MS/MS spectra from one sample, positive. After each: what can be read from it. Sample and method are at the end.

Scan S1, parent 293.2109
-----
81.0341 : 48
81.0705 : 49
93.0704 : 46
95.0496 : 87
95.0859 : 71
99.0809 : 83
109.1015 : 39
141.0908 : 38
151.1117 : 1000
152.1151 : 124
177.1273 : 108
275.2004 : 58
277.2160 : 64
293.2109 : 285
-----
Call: Ion formula C18H29O3+; adduct and structure open. RT 5.9 min.
Peaks:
  293.2109 C18H29O3+ (precursor)
  275.2004 C18H27O2+ (loss of H2O)
  177.1273 C12H17O+
  151.1117 C10H15O+
  99.0809 C6H11O+
  95.0859 C7H11+
  95.0496 C6H7O+
  93.0704 C7H9+
  81.0705 C6H9+
  81.0341 C5H5O+

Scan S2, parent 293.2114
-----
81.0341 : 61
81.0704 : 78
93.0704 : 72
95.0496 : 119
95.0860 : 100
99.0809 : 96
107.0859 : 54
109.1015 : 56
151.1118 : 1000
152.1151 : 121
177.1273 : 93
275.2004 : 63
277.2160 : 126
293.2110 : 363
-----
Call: Ion formula C18H29O3+; adduct and structure open. RT 5.4 min.
Peaks:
  293.2110 C18H29O3+ (precursor)
  275.2004 C18H27O2+ (loss of H2O)
  177.1273 C12H17O+
  151.1118 C10H15O+
  109.1015 C8H13+
  107.0859 C8H11+
  99.0809 C6H11O+
  95.0860 C7H11+
  95.0496 C6H7O+
  93.0704 C7H9+
  81.0704 C6H9+
  81.0341 C5H5O+

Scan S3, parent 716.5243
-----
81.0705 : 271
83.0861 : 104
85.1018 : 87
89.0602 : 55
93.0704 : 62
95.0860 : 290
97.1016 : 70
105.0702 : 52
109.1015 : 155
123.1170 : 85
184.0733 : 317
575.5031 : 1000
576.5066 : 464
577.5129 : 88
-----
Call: Ion formula C39H75NO8P+; adduct and structure open. Class: Glycerophospholipids. RT 5.5 min.
Peaks:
  575.5031 C37H67O4+
  184.0733 C5H15NO4P+
  123.1170 C9H15+
  109.1015 C8H13+
  105.0702 C8H9+
  97.1016 C7H13+
  95.0860 C7H11+
  93.0704 C7H9+
  85.1018 C6H13+
  83.0861 C6H11+
  81.0705 C6H9+

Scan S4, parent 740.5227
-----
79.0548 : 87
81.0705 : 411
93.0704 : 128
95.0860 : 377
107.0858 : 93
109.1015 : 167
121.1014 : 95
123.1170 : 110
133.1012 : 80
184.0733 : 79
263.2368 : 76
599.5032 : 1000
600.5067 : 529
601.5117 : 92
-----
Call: Ion formula C41H75NO8P+; adduct and structure open. Class: Glycerophospholipids. RT 5.7 min.
Peaks:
  599.5032 C39H67O4+
  263.2368 C18H31O+
  184.0733 C5H15NO4P+
  133.1012 C10H13+
  123.1170 C9H15+
  121.1014 C9H13+
  109.1015 C8H13+
  107.0858 C8H11+
  95.0860 C7H11+
  93.0704 C7H9+
  81.0705 C6H9+
  79.0548 C6H7+

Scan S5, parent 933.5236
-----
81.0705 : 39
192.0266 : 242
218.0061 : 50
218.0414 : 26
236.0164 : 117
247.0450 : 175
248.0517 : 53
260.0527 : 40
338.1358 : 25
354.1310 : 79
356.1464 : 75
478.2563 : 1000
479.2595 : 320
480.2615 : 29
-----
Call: No confident match or formula. RT 5.4 min.

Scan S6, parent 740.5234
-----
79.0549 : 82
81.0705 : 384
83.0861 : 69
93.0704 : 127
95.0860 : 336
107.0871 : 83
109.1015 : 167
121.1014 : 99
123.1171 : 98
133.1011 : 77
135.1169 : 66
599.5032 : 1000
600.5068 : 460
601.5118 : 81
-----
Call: PE 36:4, C41H74NO8P, [M+H]+; phosphatidylethanolamine by its class-specific fragments. Only the total of carbons and double bonds is known. RT 6.0 min.
Peaks:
  599.5032 C39H67O4+
  135.1169 C10H15+
  133.1011 C10H13+
  123.1171 C9H15+
  121.1014 C9H13+
  109.1015 C8H13+
  95.0860 C7H11+
  93.0704 C7H9+
  83.0861 C6H11+
  81.0705 C6H9+
  79.0549 C6H7+

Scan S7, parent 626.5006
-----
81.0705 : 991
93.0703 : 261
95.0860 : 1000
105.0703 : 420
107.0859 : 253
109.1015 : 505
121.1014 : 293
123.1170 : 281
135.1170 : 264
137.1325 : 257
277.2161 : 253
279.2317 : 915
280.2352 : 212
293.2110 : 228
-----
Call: Likely formula C36H64O7 ([M+NH4]+, ion C36H68NO7+). Class: Fatty Acyls. RT 5.7 min.
Peaks:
  293.2110 C18H29O3+
  279.2317 C18H31O2+
  277.2161 C18H29O2+
  137.1325 C10H17+
  135.1170 C10H15+
  123.1170 C9H15+
  121.1014 C9H13+
  109.1015 C8H13+
  107.0859 C8H11+
  105.0703 C8H9+
  95.0860 C7H11+
  93.0703 C7H9+
  81.0705 C6H9+

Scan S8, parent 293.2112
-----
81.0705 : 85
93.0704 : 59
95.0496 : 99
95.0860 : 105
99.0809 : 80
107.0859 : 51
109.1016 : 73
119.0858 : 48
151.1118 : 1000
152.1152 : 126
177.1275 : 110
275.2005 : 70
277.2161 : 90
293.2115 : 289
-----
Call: Ion formula C18H29O3+; adduct and structure open. RT 5.7 min.
Peaks:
  293.2115 C18H29O3+ (precursor)
  275.2005 C18H27O2+ (loss of H2O)
  177.1275 C12H17O+
  151.1118 C10H15O+
  119.0858 C9H11+
  109.1016 C8H13+
  107.0859 C8H11+
  99.0809 C6H11O+
  95.0860 C7H11+
  95.0496 C6H7O+
  93.0704 C7H9+
  81.0705 C6H9+

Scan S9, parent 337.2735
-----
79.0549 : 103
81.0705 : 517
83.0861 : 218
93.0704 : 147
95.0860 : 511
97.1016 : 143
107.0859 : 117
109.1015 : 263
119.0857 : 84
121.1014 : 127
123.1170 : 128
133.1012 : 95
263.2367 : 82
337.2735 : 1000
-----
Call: Ion formula C21H37O3+; adduct and structure open. RT 5.6 min.
Peaks:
  337.2735 C21H37O3+ (precursor)
  263.2367 C18H31O+ (loss of C3H6O2)
  133.1012 C10H13+
  123.1170 C9H15+
  121.1014 C9H13+
  119.0857 C9H11+
  109.1015 C8H13+
  107.0859 C8H11+
  97.1016 C7H13+
  95.0860 C7H11+
  93.0704 C7H9+
  83.0861 C6H11+
  81.0705 C6H9+
  79.0549 C6H7+

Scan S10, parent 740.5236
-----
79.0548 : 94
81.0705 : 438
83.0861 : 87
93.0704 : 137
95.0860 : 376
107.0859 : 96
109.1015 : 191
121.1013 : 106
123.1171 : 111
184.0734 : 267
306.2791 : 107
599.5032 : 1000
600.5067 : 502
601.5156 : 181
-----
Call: Ion formula C41H75NO8P+; adduct and structure open. Class: Glycerophospholipids. RT 5.7 min.
Peaks:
  599.5032 C39H67O4+
  306.2791 C20H36NO+
  184.0734 C5H15NO4P+
  123.1171 C9H15+
  121.1013 C9H13+
  109.1015 C8H13+
  107.0859 C8H11+
  95.0860 C7H11+
  93.0704 C7H9+
  83.0861 C6H11+
  81.0705 C6H9+
  79.0548 C6H7+

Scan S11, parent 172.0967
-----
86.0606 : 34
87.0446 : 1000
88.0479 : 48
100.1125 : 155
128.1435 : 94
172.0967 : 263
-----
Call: Ion formula C8H14NO3+; adduct and structure open. RT 6.0 min.
Peaks:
  172.0967 C8H14NO3+ (precursor)
  100.1125 C6H14N+ (loss of C2O3)
  87.0446 C4H7O2+ (loss of C4H7NO)

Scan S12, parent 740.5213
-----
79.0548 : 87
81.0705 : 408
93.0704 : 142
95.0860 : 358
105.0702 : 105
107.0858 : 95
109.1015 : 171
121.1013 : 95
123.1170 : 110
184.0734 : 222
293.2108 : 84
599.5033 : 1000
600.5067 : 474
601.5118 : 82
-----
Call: Ion formula C41H75NO8P+; adduct and structure open. Class: Glycerophospholipids. RT 5.9 min.
Peaks:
  599.5033 C39H67O4+
  293.2108 C18H29O3+
  184.0734 C5H15NO4P+
  123.1170 C9H15+
  121.1013 C9H13+
  109.1015 C8H13+
  107.0858 C8H11+
  105.0702 C8H9+
  95.0860 C7H11+
  93.0704 C7H9+
  81.0705 C6H9+
  79.0548 C6H7+

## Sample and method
Source: Zea mays
Mass spectrometer: Q-Exactive
Study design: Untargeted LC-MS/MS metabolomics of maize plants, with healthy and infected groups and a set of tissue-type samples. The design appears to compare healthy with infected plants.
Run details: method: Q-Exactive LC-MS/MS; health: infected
Dataset: 3D-Maize I
Accession: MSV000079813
